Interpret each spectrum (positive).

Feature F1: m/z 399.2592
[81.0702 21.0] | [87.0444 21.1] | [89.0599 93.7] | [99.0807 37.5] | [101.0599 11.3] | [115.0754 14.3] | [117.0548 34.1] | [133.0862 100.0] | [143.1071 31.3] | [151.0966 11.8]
Likely formula C18H38O9 ([M+H]+, ion C18H39O9+). Likely class: Organooxygen compounds. Confidence 0.91. It comes off at 4.8 min.
Assigned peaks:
  151.0966 C6H15O4+
  143.1071 C8H15O2+
  133.0862 C6H13O3+
  117.0548 C5H9O3+
  115.0754 C6H11O2+
  101.0599 C5H9O2+
  99.0807 C6H11O+
  89.0599 C4H9O2+
  87.0444 C4H7O2+
  81.0702 C6H9+
Ranked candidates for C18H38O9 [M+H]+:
  CCC(CO)(COCCOCCOCCO)COCCOCCOCCO (in silico), p=8%
  CCC(COCCOCCO)(COCCOCCO)COCCOCCO, p=5%
  something else, p=87%

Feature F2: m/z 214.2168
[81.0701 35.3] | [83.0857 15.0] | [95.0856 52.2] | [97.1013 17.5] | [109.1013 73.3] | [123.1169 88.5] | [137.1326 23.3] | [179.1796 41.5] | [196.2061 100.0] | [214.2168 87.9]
Likely formula C13H27NO ([M+H]+, ion C13H28NO+). Confidence 0.71. It comes off at 4.5 min.
Assigned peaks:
  214.2168 C13H28NO+ (precursor)
  196.2061 C13H26N+
  179.1796 C13H23+
  137.1326 C10H17+
  109.1013 C8H13+
  97.1013 C7H13+
  95.0856 C7H11+
  83.0857 C6H11+
  81.0701 C6H9+

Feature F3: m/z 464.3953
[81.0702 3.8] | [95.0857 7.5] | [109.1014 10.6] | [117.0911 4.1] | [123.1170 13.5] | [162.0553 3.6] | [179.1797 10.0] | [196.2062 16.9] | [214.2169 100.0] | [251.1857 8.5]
Formula only (level 4): ion C25H54NO6+; adduct uncertain. It comes off at 4.6 min.
Assigned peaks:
  251.1857 C12H27O5+
  214.2169 C13H28NO+
  196.2062 C13H26N+
  179.1797 C13H23+
  123.1170 C9H15+
  117.0911 C6H13O2+
  109.1014 C8H13+
  95.0857 C7H11+

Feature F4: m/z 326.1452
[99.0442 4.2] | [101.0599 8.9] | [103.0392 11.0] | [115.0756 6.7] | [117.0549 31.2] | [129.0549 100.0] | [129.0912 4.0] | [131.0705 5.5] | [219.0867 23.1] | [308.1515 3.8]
Likely formula C12H20O9 ([M+NH4]+, ion C12H24NO9+). Confidence 0.98. It comes off at 5.0 min.
Assigned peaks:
  219.0867 C9H15O6+
  131.0705 C6H11O3+
  129.0549 C6H9O3+
  117.0549 C5H9O3+
  115.0756 C6H11O2+
  103.0392 C4H7O3+
  101.0599 C5H9O2+
  99.0442 C5H7O2+
Ranked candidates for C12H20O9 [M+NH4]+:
  methyl 2-[2,3-bis(2-methoxy-2-oxoethoxy)propoxy]acetate, COC(=O)COCC(COCC(=O)OC)OCC(=O)OC, p=31%
  2,3-bis(acetyloxymethoxy)propoxymethyl acetate, CC(=O)OCOCC(COCOC(C)=O)OCOC(C)=O, p=6%
  2,3-bis(2-hydroxypropanoyloxy)propyl 2-hydroxypropanoate, CC(O)C(=O)OCC(COC(=O)C(C)O)OC(=O)C(C)O, p=4%
  something else, p=59%

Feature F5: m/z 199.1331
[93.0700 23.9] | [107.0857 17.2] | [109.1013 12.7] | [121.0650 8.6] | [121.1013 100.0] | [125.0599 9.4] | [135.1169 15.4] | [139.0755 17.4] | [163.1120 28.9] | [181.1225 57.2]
Likely formula C11H18O3 ([M+H]+, ion C11H19O3+). Confidence 0.86. It comes off at 5.1 min.
Assigned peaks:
  181.1225 C11H17O2+
  163.1120 C11H15O+
  139.0755 C8H11O2+
  135.1169 C10H15+
  125.0599 C7H9O2+
  121.1013 C9H13+
  121.0650 C8H9O+
  109.1013 C8H13+
  107.0857 C8H11+
  93.0700 C7H9+

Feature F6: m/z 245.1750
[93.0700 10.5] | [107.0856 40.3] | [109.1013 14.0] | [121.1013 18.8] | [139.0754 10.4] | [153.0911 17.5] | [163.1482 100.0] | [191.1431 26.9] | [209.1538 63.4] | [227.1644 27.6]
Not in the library, but it fragments like 3-hydroxylauric acid (CCCCCCCCCC(O)CC(=O)O) offset by +27.9949 = +CO. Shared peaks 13, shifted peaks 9. Ion C13H25O4+, neutral C13H24O4. Treat the relationship as a lead only. It comes off at 4.8 min.
Assigned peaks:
  227.1644 C13H23O3+
  209.1538 C13H21O2+
  191.1431 C13H19O+
  163.1482 C12H19+
  121.1013 C9H13+
  109.1013 C8H13+
  107.0856 C8H11+
  93.0700 C7H9+

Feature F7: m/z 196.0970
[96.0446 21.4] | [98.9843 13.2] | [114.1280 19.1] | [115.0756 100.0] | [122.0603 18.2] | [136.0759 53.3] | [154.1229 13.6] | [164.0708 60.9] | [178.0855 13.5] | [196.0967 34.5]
The ion is C10H14NO3+. Confidence 0.96. It comes off at 5.0 min.
Assigned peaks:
  196.0967 C10H14NO3+ (precursor)
  164.0708 C9H10NO2+
  136.0759 C8H10NO+
  122.0603 C7H8NO+
  115.0756 C6H11O2+
  96.0446 C5H6NO+

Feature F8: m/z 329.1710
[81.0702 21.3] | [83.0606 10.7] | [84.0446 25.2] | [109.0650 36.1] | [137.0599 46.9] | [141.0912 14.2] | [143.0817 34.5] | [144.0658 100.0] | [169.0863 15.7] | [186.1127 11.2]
Likely formula C15H24N2O6 ([M+H]+, ion C15H25N2O6+). Likely class: Carboxylic acids and derivatives. Confidence 0.82. It comes off at 4.6 min.
Assigned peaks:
  186.1127 C9H16NO3+
  169.0863 C9H13O3+
  144.0658 C6H10NO3+
  143.0817 C6H11N2O2+
  141.0912 C8H13O2+
  137.0599 C8H9O2+
  109.0650 C7H9O+
  84.0446 C4H6NO+
  83.0606 C4H7N2+
  81.0702 C6H9+
Ranked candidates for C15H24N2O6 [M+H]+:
  COC(=O)CCCCC=CC(=O)NC(CCC(N)=O)C(=O)OC (in silico), p=13%
  something else, p=87%

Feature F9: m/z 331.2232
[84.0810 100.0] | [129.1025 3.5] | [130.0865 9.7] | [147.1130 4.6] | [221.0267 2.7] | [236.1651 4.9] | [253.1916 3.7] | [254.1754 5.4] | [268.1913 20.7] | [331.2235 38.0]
Likely formula C16H30N2O5 ([M+H]+, ion C16H31N2O5+). Likely class: Carboxylic acids and derivatives. Confidence 0.90. It comes off at 4.8 min.
Assigned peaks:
  331.2235 C16H31N2O5+ (precursor)
  268.1913 C15H26NO3+
  254.1754 C14H24NO3+
  236.1651 C14H22NO2+
  147.1130 C6H15N2O2+
  130.0865 C6H12NO2+
  84.0810 C5H10N+
Ranked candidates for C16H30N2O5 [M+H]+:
  NC(CCCCNC(=O)CCCCCCCCC(=O)O)C(=O)O (in silico), p=12%
  NCCCCC(NC(=O)CCCCCCCCC(=O)O)C(=O)O (in silico), p=7%
  something else, p=81%

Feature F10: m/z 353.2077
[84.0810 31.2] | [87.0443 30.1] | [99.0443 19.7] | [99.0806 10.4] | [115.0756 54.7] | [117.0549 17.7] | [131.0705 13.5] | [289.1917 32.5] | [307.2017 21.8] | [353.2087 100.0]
Likely formula C18H28N2O5 ([M+H]+, ion C18H29N2O5+). Confidence 0.81. It comes off at 5.1 min.
Assigned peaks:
  353.2087 C18H29N2O5+ (precursor)
  307.2017 C17H27N2O3+
  289.1917 C17H25N2O2+
  131.0705 C6H11O3+
  117.0549 C5H9O3+
  115.0756 C6H11O2+
  99.0806 C6H11O+
  99.0443 C5H7O2+
  87.0443 C4H7O2+
  84.0810 C5H10N+

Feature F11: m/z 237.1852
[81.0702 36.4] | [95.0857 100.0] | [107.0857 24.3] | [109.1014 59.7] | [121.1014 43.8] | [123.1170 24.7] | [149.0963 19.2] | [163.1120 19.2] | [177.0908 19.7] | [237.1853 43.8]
The ion is C15H25O2+. Confidence 1.00. It comes off at 5.0 min.
Assigned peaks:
  237.1853 C15H25O2+ (precursor)
  163.1120 C11H15O+
  149.0963 C10H13O+
  123.1170 C9H15+
  121.1014 C9H13+
  109.1014 C8H13+
  107.0857 C8H11+
  95.0857 C7H11+
  81.0702 C6H9+
Ranked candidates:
  farnesoic acid, CC(C)=CCCC(C)=CCCC(C)=CC(=O)O as [M+H]+, p=7%
  CC(=CC(=O)O)CCC1C(C)(C)CCCC1(C)O as [M+H-H2O]+, p=3%
  something else, p=90%

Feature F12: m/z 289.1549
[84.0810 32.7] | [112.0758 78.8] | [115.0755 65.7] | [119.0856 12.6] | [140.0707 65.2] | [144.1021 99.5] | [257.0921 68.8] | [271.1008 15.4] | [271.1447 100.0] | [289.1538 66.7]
Likely formula C16H20N2O3 ([M+H]+, ion C16H21N2O3+). Confidence 0.84. It comes off at 5.0 min.
Assigned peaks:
  289.1538 C16H21N2O3+ (precursor)
  271.1447 C16H19N2O2+
  144.1021 C7H14NO2+
  140.0707 C7H10NO2+
  119.0856 C9H11+
  115.0755 C6H11O2+
  112.0758 C6H10NO+
  84.0810 C5H10N+

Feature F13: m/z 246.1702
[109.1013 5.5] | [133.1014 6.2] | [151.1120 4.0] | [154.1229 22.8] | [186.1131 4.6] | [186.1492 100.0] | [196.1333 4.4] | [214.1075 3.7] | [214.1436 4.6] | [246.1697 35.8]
The ion is C12H24NO4+. Likely class: Carboxylic acids and derivatives. Confidence 1.00. It comes off at 4.7 min.
Assigned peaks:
  246.1697 C12H24NO4+ (precursor)
  214.1436 C11H20NO3+
  196.1333 C11H18NO2+
  186.1492 C10H20NO2+
  186.1131 C9H16NO3+
  154.1229 C9H16NO+
  151.1120 C10H15O+
  133.1014 C10H13+
  109.1013 C8H13+

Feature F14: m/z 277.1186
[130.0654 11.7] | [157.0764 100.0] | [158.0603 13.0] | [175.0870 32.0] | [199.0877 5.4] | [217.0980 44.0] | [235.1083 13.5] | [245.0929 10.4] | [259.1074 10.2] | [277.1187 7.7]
Likely formula C14H16N2O4 ([M+H]+, ion C14H17N2O4+). Confidence 0.87. It comes off at 4.4 min.
Assigned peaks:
  277.1187 C14H17N2O4+ (precursor)
  259.1074 C14H15N2O3+
  245.0929 C13H13N2O3+
  235.1083 C12H15N2O3+
  217.0980 C12H13N2O2+
  199.0877 C12H11N2O+
  175.0870 C10H11N2O+
  158.0603 C10H8NO+
  157.0764 C10H9N2+
  130.0654 C9H8N+
Ranked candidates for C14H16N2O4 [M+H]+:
  COC(=O)C1CC2(O)c3ccccc3NC2N1C(C)=O, p=7%
  COC(=O)C(Cc1c(O)[nH]c2ccccc12)NC(C)=O, p=5%
  methyl 2-acetamido-3-(1-hydroxyindol-3-yl)propanoate, COC(=O)C(Cc1cn(O)c2ccccc12)NC(C)=O, p=4%
  something else, p=84%

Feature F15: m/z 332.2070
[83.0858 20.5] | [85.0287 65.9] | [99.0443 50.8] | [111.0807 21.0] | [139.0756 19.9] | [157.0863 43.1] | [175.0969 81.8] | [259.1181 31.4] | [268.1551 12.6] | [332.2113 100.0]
Level 3: CAR 9:1;O2 | C16H29NO6 | [M+H]+. The places of the oxygens and of any double bond are not determined. It comes off at 4.9 min.
Assigned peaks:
  268.1551 C14H22NO4+
  259.1181 C12H19O6+
  175.0969 C8H15O4+
  157.0863 C8H13O3+
  139.0756 C8H11O2+
  111.0807 C7H11O+
  99.0443 C5H7O2+
  85.0287 C4H5O2+
  83.0858 C6H11+

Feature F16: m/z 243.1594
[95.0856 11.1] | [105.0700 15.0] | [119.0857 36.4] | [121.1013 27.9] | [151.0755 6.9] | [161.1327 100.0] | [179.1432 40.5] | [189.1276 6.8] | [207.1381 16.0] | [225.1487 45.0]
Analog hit: Dodecanedioic acid | O=C(O)CCCCCCCCCCC(=O)O | [M+H]+ | delta +12.0000 | +C. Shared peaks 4, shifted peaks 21. Likely C13H22O4, observed as [M+H]+. The formula is firmer than the structure. It comes off at 4.8 min.
Assigned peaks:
  225.1487 C13H21O3+
  207.1381 C13H19O2+
  189.1276 C13H17O+
  179.1432 C12H19O+
  161.1327 C12H17+
  121.1013 C9H13+
  119.0857 C9H11+
  105.0700 C8H9+
  95.0856 C7H11+

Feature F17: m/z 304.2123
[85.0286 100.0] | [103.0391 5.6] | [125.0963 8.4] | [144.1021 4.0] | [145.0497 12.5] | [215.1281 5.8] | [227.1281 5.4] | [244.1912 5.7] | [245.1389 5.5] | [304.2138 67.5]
Lipid: CAR 8:0;O (C15H29NO5, [M+H]+). It comes off at 4.8 min.
Assigned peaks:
  304.2138 C15H30NO5+ (precursor)
  245.1389 C12H21O5+
  244.1912 C13H26NO3+
  227.1281 C12H19O4+
  215.1281 C11H19O4+
  145.0497 C6H9O4+
  144.1021 C7H14NO2+
  125.0963 C8H13O+
  103.0391 C4H7O3+
  85.0286 C4H5O2+

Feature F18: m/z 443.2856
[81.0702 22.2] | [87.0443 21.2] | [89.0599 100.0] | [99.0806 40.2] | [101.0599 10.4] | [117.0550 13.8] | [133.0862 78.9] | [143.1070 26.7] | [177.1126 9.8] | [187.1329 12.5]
Likely formula C20H42O10 ([M+H]+, ion C20H43O10+). Likely class: Organooxygen compounds. Confidence 0.93. It comes off at 4.9 min.
Assigned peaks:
  187.1329 C10H19O3+
  177.1126 C8H17O4+
  143.1070 C8H15O2+
  133.0862 C6H13O3+
  117.0550 C5H9O3+
  101.0599 C5H9O2+
  99.0806 C6H11O+
  89.0599 C4H9O2+
  87.0443 C4H7O2+
  81.0702 C6H9+
Ranked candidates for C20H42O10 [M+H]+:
  CCC(CO)(COCCOCCOCCO)COCCOCCOCCOCCO (in silico), p=8%
  CCC(COCCOCCO)(COCCOCCO)COCCOCCOCCO, p=7%
  CCC(O)COCCOCCOCCOCCOCCOCCOCCOCCO, p=4%
  OCCOCCOCCOCCOCCCCC(O)COCCOCCOCCO (in silico), p=3%
  something else, p=78%

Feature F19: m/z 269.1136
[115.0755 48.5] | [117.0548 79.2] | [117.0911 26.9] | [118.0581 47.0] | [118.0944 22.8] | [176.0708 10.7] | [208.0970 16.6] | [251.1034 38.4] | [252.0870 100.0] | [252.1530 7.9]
The ion is C12H17N2O5+. Confidence 0.96. It comes off at 4.7 min.
Assigned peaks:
  252.0870 C12H14NO5+
  251.1034 C12H15N2O4+
  208.0970 C11H14NO3+
  176.0708 C10H10NO2+
  117.0911 C6H13O2+
  117.0548 C5H9O3+
  115.0755 C6H11O2+

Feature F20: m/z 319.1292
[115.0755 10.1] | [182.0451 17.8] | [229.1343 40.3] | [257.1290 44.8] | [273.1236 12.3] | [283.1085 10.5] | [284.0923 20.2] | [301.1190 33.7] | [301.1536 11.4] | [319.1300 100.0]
Likely formula C16H18N2O5 ([M+H]+, ion C16H19N2O5+). Confidence 0.77. It comes off at 4.9 min.
Assigned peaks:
  319.1300 C16H19N2O5+ (precursor)
  301.1190 C16H17N2O4+
  284.0923 C16H14NO4+
  283.1085 C16H15N2O3+
  273.1236 C15H17N2O3+
  257.1290 C15H17N2O2+
  229.1343 C14H17N2O+
  182.0451 C8H8NO4+
  115.0755 C6H11O2+

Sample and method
Source given for the study: environmental samples
Mass spectrometer: Q Exactive
Study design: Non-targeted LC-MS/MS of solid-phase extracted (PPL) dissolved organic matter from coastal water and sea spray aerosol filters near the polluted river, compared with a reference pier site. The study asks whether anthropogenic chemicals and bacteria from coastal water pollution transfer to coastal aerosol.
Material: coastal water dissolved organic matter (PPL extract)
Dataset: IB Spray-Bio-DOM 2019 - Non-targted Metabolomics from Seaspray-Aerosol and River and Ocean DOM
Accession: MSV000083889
